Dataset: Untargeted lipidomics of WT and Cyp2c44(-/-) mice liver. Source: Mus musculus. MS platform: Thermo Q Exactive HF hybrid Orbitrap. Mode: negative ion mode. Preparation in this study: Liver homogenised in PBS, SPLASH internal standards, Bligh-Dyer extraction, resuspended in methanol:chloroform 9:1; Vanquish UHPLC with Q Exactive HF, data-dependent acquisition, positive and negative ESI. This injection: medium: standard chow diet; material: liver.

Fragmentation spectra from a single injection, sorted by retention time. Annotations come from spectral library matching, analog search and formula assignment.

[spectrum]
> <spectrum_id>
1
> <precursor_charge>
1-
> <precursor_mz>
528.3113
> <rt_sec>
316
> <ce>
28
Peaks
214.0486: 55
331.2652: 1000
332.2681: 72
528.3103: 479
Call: lysophosphatidylethanolamine; LPE 22:4; C27H48NO7P; [M-H]-.
Annotated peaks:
  m/z 528.3103 C27H47NO7P- precursor
  m/z 331.2652 C22H35O2- (C5H12NO5P lost)
  m/z 214.0486 C5H13NO6P-

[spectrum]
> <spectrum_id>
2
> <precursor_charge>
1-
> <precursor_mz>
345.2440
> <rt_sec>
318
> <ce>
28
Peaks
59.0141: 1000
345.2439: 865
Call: Ion formula probably C22H33O3-.
Annotated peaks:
  m/z 345.2439 C22H33O3- precursor
  m/z 59.0141 C2H3O2-

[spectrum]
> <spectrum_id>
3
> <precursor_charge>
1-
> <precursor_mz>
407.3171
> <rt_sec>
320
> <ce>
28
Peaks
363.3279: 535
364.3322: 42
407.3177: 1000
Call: C25H43O4-; most likely C25H44O4 as [M-H]-. No structure assigned.
Annotated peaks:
  m/z 407.3177 C25H43O4- precursor
  m/z 363.3279 C24H43O2- (CO2 lost)

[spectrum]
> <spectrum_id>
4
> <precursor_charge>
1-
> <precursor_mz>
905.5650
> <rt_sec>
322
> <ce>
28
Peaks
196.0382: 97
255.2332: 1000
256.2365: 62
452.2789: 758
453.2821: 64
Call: Composition C42H87N2O14P2-; not identified further.
Annotated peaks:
  m/z 452.2789 C21H43NO7P-
  m/z 255.2332 C16H31O2-
  m/z 196.0382 C5H11NO5P-

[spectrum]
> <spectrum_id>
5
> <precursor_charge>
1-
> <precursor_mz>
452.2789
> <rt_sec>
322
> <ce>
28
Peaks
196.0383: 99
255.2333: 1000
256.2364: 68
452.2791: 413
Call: [M-H]- of LPE 16:0, C21H44NO7P (rule-based lipid annotation). Branching and the place of the chain on the backbone are not determined.
Annotated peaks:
  m/z 452.2791 C21H43NO7P- precursor
  m/z 255.2333 C16H31O2- (C5H12NO5P lost)
  m/z 196.0383 C5H11NO5P-

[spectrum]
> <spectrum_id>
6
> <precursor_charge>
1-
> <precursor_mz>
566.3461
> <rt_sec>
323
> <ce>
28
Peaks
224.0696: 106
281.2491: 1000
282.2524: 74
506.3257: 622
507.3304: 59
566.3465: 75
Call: Level 3: LPC 18:1 | C26H52NO7P | [M+HCOO]-. The chain is known only by its carbons and double bonds.
Annotated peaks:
  m/z 566.3465 C27H53NO9P- precursor
  m/z 506.3257 C25H49NO7P- (C2H4O2 lost)
  m/z 281.2491 C18H33O2-
  m/z 224.0696 C7H15NO5P-

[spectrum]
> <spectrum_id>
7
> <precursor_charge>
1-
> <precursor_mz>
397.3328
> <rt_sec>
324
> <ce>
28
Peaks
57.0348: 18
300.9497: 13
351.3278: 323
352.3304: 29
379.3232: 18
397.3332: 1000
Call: Composition C24H45O4-; not identified further.
Annotated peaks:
  m/z 397.3332 C24H45O4- precursor
  m/z 379.3232 C24H43O3- (H2O lost)
  m/z 351.3278 C23H43O2- (CH2O2 lost)
  m/z 57.0348 C3H5O-

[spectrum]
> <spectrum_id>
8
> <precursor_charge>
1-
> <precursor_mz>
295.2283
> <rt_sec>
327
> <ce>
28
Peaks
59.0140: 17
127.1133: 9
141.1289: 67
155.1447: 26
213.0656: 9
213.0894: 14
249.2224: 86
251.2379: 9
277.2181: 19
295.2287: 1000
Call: FA 18:2;O, C18H32O3, [M-H]- (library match). The places of the oxygens and of any double bond are not determined.
Annotated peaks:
  m/z 295.2287 C18H31O3- precursor
  m/z 277.2181 C18H29O2- (H2O lost)
  m/z 249.2224 C17H29O- (CH2O2 lost)
  m/z 155.1447 C10H19O- (C8H12O2 lost)
  m/z 141.1289 C9H17O- (C9H14O2 lost)
  m/z 127.1133 C8H15O- (C10H16O2 lost)

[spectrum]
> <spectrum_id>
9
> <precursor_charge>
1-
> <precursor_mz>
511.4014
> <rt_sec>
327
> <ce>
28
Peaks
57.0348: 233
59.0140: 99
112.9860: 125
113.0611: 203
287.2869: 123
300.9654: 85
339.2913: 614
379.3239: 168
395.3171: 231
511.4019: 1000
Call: C30H55O6-; most likely C30H56O6 as [M-H]-. No structure assigned.
Annotated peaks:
  m/z 511.4019 C30H55O6- precursor
  m/z 395.3171 C24H43O4- (C6H12O2 lost)
  m/z 379.3239 C24H43O3- (C6H12O3 lost)
  m/z 339.2913 C21H39O3- (C9H16O3 lost)
  m/z 113.0611 C6H9O2-
  m/z 59.0140 C2H3O2-
  m/z 57.0348 C3H5O-

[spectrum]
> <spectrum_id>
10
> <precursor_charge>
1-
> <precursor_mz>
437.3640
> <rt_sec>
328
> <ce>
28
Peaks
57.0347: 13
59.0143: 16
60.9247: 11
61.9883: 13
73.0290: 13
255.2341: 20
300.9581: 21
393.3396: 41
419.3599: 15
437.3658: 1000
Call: Composition C27H49O4-; not identified further.
Annotated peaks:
  m/z 437.3658 C27H49O4- precursor
  m/z 393.3396 C25H45O3- (C2H4O lost)
  m/z 255.2341 C16H31O2- (C11H18O2 lost)
  m/z 73.0290 C3H5O2-
  m/z 59.0143 C2H3O2-
  m/z 57.0347 C3H5O-

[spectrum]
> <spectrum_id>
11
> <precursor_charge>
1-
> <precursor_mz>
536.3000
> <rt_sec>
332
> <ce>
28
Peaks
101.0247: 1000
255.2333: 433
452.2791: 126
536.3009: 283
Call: Composition C25H47NO9P-; not identified further.
Annotated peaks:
  m/z 536.3009 C25H47NO9P- precursor
  m/z 452.2791 C21H43NO7P- (C4H4O2 lost)
  m/z 255.2333 C16H31O2-
  m/z 101.0247 C4H5O3-

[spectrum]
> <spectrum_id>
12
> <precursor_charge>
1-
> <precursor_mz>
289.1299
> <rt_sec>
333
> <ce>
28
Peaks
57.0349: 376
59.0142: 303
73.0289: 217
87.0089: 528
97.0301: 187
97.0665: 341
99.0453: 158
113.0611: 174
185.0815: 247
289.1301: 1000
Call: Ion formula probably C13H21O7-.
Annotated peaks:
  m/z 289.1301 C13H21O7- precursor
  m/z 185.0815 C9H13O4- (C4H8O3 lost)
  m/z 113.0611 C6H9O2- (C7H12O5 lost)
  m/z 99.0453 C5H7O2- (C8H14O5 lost)
  m/z 97.0665 C6H9O- (C7H12O6 lost)
  m/z 97.0301 C5H5O2- (C8H16O5 lost)
  m/z 87.0089 C3H3O3-
  m/z 73.0289 C3H5O2-
  m/z 59.0142 C2H3O2-
  m/z 57.0349 C3H5O-

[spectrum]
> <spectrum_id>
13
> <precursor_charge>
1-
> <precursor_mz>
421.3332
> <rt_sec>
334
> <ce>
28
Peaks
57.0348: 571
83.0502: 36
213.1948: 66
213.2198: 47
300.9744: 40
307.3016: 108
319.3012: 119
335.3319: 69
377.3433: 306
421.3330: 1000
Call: C26H45O4-; most likely C26H46O4 as [M-H]-. No structure assigned.
Annotated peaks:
  m/z 421.3330 C26H45O4- precursor
  m/z 377.3433 C25H45O2- (CO2 lost)
  m/z 335.3319 C23H43O- (C3H2O3 lost)
  m/z 319.3012 C22H39O- (C4H6O3 lost)
  m/z 307.3016 C21H39O- (C5H6O3 lost)
  m/z 83.0502 C5H7O-
  m/z 57.0348 C3H5O-

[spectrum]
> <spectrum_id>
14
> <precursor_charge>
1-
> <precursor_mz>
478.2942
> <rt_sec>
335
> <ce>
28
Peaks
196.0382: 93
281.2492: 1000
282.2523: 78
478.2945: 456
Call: [M-H]- of LPE 18:1, C23H46NO7P (rule-based lipid annotation).
Annotated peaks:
  m/z 478.2945 C23H45NO7P- precursor
  m/z 281.2492 C18H33O2- (C5H12NO5P lost)
  m/z 196.0382 C5H11NO5P-

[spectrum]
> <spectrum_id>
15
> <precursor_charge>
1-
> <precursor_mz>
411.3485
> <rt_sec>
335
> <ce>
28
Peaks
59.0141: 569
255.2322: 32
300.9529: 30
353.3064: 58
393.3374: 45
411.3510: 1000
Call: Composition C25H47O4-; not identified further.
Annotated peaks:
  m/z 411.3510 C25H47O4- precursor
  m/z 393.3374 C25H45O3- (H2O lost)
  m/z 353.3064 C22H41O3- (C3H6O lost)
  m/z 59.0141 C2H3O2-

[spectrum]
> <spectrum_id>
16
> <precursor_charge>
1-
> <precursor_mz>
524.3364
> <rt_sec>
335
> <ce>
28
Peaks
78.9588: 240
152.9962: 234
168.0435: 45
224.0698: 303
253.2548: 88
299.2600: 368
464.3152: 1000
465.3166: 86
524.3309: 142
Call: Composition C25H51NO8P-; not identified further. Likely class: Glycerophospholipids.
Annotated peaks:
  m/z 524.3309 C25H51NO8P- precursor
  m/z 464.3152 C23H47NO6P- (C2H4O2 lost)
  m/z 299.2600 C18H35O3-
  m/z 253.2548 C17H33O-
  m/z 224.0698 C7H15NO5P-
  m/z 168.0435 C4H11NO4P-
  m/z 152.9962 C3H6O5P-
  m/z 78.9588 O3P-

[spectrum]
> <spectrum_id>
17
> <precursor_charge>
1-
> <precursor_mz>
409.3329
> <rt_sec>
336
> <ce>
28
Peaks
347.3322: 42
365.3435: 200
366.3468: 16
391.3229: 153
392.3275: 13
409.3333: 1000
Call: C25H45O4-; most likely C25H46O4 as [M-H]-. No structure assigned.
Annotated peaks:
  m/z 409.3333 C25H45O4- precursor
  m/z 391.3229 C25H43O3- (H2O lost)
  m/z 365.3435 C24H45O2- (CO2 lost)
  m/z 347.3322 C24H43O- (CH2O3 lost)

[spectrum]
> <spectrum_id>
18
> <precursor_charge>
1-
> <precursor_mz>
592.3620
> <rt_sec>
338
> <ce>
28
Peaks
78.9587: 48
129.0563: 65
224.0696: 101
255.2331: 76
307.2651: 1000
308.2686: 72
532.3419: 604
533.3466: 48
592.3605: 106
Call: Level 3: LPC 20:2 | C28H54NO7P | [M+HCOO]-. Double-bond position and branching are not determined.
Annotated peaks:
  m/z 592.3605 C29H55NO9P- precursor
  m/z 532.3419 C27H51NO7P- (C2H4O2 lost)
  m/z 307.2651 C20H35O2-
  m/z 255.2331 C16H31O2-
  m/z 224.0696 C7H15NO5P-
  m/z 129.0563 C6H9O3-
  m/z 78.9587 O3P-

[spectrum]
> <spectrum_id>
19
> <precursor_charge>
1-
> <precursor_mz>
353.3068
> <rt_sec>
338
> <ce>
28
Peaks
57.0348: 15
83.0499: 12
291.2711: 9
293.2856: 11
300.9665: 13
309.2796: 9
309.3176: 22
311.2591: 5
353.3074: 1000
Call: Composition C22H41O3-; not identified further.
Annotated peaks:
  m/z 353.3074 C22H41O3- precursor
  m/z 311.2591 C19H35O3- (C3H6 lost)
  m/z 309.3176 C21H41O- (CO2 lost)
  m/z 309.2796 C20H37O2- (C2H4O lost)
  m/z 293.2856 C20H37O- (C2H4O2 lost)
  m/z 83.0499 C5H7O-
  m/z 57.0348 C3H5O-

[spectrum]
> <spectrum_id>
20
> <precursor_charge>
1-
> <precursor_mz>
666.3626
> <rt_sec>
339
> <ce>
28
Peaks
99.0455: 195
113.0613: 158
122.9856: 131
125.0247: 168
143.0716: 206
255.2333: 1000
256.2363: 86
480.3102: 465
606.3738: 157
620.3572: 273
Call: Composition C31H57NO12P-; not identified further.
Annotated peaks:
  m/z 620.3572 C30H55NO10P- (CH2O2 lost)
  m/z 480.3102 C23H47NO7P- (C8H10O5 lost)
  m/z 255.2333 C16H31O2-
  m/z 143.0716 C7H11O3-
  m/z 125.0247 C6H5O3-
  m/z 122.9856 C2H4O4P-
  m/z 113.0613 C6H9O2-
  m/z 99.0455 C5H7O2-

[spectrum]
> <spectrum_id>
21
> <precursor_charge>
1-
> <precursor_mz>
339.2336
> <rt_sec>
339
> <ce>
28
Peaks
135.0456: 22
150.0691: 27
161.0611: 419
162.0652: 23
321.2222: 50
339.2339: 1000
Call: C23H31O2-; most likely C23H32O2 as [M-H]-. No structure assigned.
Annotated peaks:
  m/z 339.2339 C23H31O2- precursor
  m/z 321.2222 C23H29O- (H2O lost)
  m/z 161.0611 C10H9O2- (C13H22 lost)
  m/z 135.0456 C8H7O2-

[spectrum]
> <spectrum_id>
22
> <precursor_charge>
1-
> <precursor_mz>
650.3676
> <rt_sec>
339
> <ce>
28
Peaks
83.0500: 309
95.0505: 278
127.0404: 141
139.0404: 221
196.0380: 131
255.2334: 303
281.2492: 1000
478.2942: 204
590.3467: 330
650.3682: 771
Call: Composition C31H57NO11P-; not identified further. Likely class: Glycerophospholipids.
Annotated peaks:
  m/z 650.3682 C31H57NO11P- precursor
  m/z 590.3467 C29H53NO9P- (C2H4O2 lost)
  m/z 478.2942 C23H45NO7P- (C8H12O4 lost)
  m/z 281.2492 C18H33O2-
  m/z 255.2334 C16H31O2-
  m/z 196.0380 C5H11NO5P-
  m/z 139.0404 C7H7O3-
  m/z 127.0404 C6H7O3-
  m/z 95.0505 C6H7O-
  m/z 83.0500 C5H7O-

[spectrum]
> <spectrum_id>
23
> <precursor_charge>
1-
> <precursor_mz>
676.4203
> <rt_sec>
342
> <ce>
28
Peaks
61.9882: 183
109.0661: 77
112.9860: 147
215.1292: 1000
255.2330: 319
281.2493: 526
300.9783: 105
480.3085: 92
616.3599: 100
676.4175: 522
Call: Composition C34H63NO10P-; not identified further.
Annotated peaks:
  m/z 676.4175 C34H63NO10P- precursor
  m/z 480.3085 C23H47NO7P- (C11H16O3 lost)
  m/z 281.2493 C18H33O2-
  m/z 255.2330 C16H31O2-
  m/z 215.1292 C11H19O4-
  m/z 109.0661 C7H9O-

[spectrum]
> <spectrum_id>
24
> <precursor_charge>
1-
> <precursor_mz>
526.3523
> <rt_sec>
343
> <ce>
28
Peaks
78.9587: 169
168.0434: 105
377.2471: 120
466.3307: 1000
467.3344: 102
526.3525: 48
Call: Composition C25H53NO8P-; not identified further.
Annotated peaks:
  m/z 526.3525 C25H53NO8P- precursor
  m/z 466.3307 C23H49NO6P- (C2H4O2 lost)
  m/z 377.2471 C19H38O5P- (C6H15NO3 lost)
  m/z 168.0434 C4H11NO4P-
  m/z 78.9587 O3P-

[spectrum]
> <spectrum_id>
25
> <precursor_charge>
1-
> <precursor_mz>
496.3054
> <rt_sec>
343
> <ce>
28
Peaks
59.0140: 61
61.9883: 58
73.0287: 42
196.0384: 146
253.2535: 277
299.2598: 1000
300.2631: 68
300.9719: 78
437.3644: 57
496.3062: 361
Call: Composition C23H47NO8P-; not identified further.
Annotated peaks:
  m/z 496.3062 C23H47NO8P- precursor
  m/z 299.2598 C18H35O3- (C5H12NO5P lost)
  m/z 253.2535 C17H33O-
  m/z 196.0384 C5H11NO5P-
  m/z 73.0287 C3H5O2-
  m/z 59.0140 C2H3O2-

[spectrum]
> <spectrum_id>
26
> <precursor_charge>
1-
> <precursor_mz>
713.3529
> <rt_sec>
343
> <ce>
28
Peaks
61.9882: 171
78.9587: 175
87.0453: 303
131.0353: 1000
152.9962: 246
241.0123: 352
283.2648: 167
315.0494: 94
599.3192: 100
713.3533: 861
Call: Composition C32H58O15P-; not identified further. Likely class: Glycerophospholipids.
Annotated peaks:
  m/z 713.3533 C32H58O15P- precursor
  m/z 599.3192 C27H52O12P- (C5H6O3 lost)
  m/z 315.0494 C9H16O10P-
  m/z 283.2648 C18H35O2-
  m/z 241.0123 C6H10O8P-
  m/z 152.9962 C3H6O5P-
  m/z 131.0353 C5H7O4-
  m/z 87.0453 C4H7O2-
  m/z 78.9587 O3P-

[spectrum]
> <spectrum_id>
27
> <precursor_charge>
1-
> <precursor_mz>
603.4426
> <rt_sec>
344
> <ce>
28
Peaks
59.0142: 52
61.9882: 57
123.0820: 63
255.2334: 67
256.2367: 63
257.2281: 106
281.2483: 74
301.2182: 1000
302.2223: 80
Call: Composition C40H59O4-; not identified further.
Annotated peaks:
  m/z 301.2182 C20H29O2-
  m/z 281.2483 C18H33O2-
  m/z 257.2281 C19H29-
  m/z 255.2334 C16H31O2-
  m/z 123.0820 C8H11O-
  m/z 59.0142 C2H3O2-

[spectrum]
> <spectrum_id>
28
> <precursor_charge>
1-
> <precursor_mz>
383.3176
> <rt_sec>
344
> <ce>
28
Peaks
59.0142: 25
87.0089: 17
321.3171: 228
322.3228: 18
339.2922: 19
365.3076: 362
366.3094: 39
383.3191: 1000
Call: C23H43O4-; most likely C23H44O4 as [M-H]-. No structure assigned.
Annotated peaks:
  m/z 383.3191 C23H43O4- precursor
  m/z 365.3076 C23H41O3- (H2O lost)
  m/z 339.2922 C21H39O3- (C2H4O lost)
  m/z 321.3171 C22H41O- (CH2O3 lost)
  m/z 87.0089 C3H3O3-
  m/z 59.0142 C2H3O2-

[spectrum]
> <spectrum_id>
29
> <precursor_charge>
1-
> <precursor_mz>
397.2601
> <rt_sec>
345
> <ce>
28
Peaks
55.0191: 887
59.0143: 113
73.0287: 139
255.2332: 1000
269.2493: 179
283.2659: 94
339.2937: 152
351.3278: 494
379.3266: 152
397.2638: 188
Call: C22H37O6-; most likely C22H38O6 as [M-H]-. No structure assigned.
Annotated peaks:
  m/z 397.2638 C22H37O6- precursor
  m/z 269.2493 C17H33O2- (C5H4O4 lost)
  m/z 255.2332 C16H31O2- (C6H6O4 lost)
  m/z 73.0287 C3H5O2-
  m/z 59.0143 C2H3O2-
  m/z 55.0191 C3H3O-

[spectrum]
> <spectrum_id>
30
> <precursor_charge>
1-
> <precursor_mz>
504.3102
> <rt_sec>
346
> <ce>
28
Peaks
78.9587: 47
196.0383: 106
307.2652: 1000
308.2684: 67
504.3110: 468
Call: Level 3: LPE 20:2 | C25H48NO7P | [M-H]-.
Annotated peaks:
  m/z 504.3110 C25H47NO7P- precursor
  m/z 307.2652 C20H35O2- (C5H12NO5P lost)
  m/z 196.0383 C5H11NO5P-
  m/z 78.9587 O3P-

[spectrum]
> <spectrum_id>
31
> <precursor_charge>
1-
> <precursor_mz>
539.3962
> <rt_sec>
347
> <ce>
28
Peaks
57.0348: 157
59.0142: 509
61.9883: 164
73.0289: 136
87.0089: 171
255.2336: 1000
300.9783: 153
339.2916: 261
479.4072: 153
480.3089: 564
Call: Composition C31H55O7-; not identified further. Another ion of the same compound would help confirm this.
Annotated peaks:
  m/z 339.2916 C21H39O3-
  m/z 255.2336 C16H31O2-
  m/z 87.0089 C3H3O3-
  m/z 73.0289 C3H5O2-
  m/z 59.0142 C2H3O2-
  m/z 57.0348 C3H5O-

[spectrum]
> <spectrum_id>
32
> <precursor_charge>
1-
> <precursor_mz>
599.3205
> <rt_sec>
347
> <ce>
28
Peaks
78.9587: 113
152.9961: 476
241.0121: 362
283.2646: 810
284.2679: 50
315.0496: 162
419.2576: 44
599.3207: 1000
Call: LPI 18:0, C27H53O12P, [M-H]-; lysophosphatidylinositol by its class-specific fragments. The spectrum gives chain length, not branching or attachment site.
Annotated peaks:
  m/z 599.3207 C27H52O12P- precursor
  m/z 419.2576 C21H40O6P- (C6H12O6 lost)
  m/z 315.0496 C9H16O10P-
  m/z 283.2646 C18H35O2-
  m/z 241.0121 C6H10O8P-
  m/z 152.9961 C3H6O5P-
  m/z 78.9587 O3P-

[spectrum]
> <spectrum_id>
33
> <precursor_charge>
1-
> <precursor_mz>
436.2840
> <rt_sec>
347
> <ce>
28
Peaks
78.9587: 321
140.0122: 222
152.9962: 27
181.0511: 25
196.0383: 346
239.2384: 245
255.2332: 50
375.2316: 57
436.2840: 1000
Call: Composition C21H43NO6P-; not identified further.
Annotated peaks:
  m/z 436.2840 C21H43NO6P- precursor
  m/z 375.2316 C19H36O5P- (C2H7NO lost)
  m/z 255.2332 C16H31O2- (C5H12NO4P lost)
  m/z 239.2384 C16H31O- (C5H12NO5P lost)
  m/z 196.0383 C5H11NO5P-
  m/z 152.9962 C3H6O5P-
  m/z 140.0122 C2H7NO4P-
  m/z 78.9587 O3P-

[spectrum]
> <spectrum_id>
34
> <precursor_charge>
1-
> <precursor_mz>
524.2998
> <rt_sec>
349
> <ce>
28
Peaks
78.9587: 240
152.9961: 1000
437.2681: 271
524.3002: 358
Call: Lipid LPS 18:0 (C24H48NO9P, [M-H]-), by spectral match. The spectrum gives chain length, not branching or attachment site.
Annotated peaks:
  m/z 524.3002 C24H47NO9P- precursor
  m/z 437.2681 C21H42O7P- (C3H5NO2 lost)
  m/z 152.9961 C3H6O5P-
  m/z 78.9587 O3P-

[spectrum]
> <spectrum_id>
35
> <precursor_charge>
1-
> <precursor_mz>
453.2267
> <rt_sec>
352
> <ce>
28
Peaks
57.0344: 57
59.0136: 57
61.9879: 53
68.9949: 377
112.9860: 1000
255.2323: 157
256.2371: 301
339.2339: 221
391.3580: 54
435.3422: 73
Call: Composition C25H32F3O4-; not identified further. Another ion of the same compound would help confirm this.
Annotated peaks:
  m/z 112.9860 C2F3O2-
  m/z 68.9949 CF3-
  m/z 59.0136 C2H3O2-
  m/z 57.0344 C3H5O-

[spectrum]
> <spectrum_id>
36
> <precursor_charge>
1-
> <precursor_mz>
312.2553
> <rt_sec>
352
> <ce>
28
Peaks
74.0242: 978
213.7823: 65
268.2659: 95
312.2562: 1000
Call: N-palmitoylglycine, CCCCCCCCCCCCCCCC(=O)NCC(=O)O or a close isomer (C18H35NO3, [M-H]-).
Chance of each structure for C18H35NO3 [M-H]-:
  N-palmitoylglycine, CCCCCCCCCCCCCCCC(=O)NCC(=O)O, p=0.93
  not listed, p=0.07
Annotated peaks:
  m/z 312.2562 C18H34NO3- precursor
  m/z 268.2659 C17H34NO- (CO2 lost)
  m/z 74.0242 C2H4NO2-

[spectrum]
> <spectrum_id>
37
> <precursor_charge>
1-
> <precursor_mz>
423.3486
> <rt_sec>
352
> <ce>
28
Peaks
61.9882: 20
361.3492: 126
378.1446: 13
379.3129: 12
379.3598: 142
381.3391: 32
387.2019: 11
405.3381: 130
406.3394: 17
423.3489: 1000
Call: Composition C26H47O4-; not identified further.
Annotated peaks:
  m/z 423.3489 C26H47O4- precursor
  m/z 405.3381 C26H45O3- (H2O lost)
  m/z 381.3391 C24H45O3- (C2H2O lost)
  m/z 379.3598 C25H47O2- (CO2 lost)
  m/z 361.3492 C25H45O- (CH2O3 lost)

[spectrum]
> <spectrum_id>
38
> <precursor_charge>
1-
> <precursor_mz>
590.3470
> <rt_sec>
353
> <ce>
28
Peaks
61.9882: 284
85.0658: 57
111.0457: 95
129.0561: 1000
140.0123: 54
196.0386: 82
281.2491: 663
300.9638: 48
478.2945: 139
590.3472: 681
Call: Ion formula probably C29H53NO9P-.
Annotated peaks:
  m/z 590.3472 C29H53NO9P- precursor
  m/z 478.2945 C23H45NO7P- (C6H8O2 lost)
  m/z 281.2491 C18H33O2-
  m/z 196.0386 C5H11NO5P-
  m/z 140.0123 C2H7NO4P-
  m/z 129.0561 C6H9O3-
  m/z 111.0457 C6H7O2-
  m/z 85.0658 C5H9O-
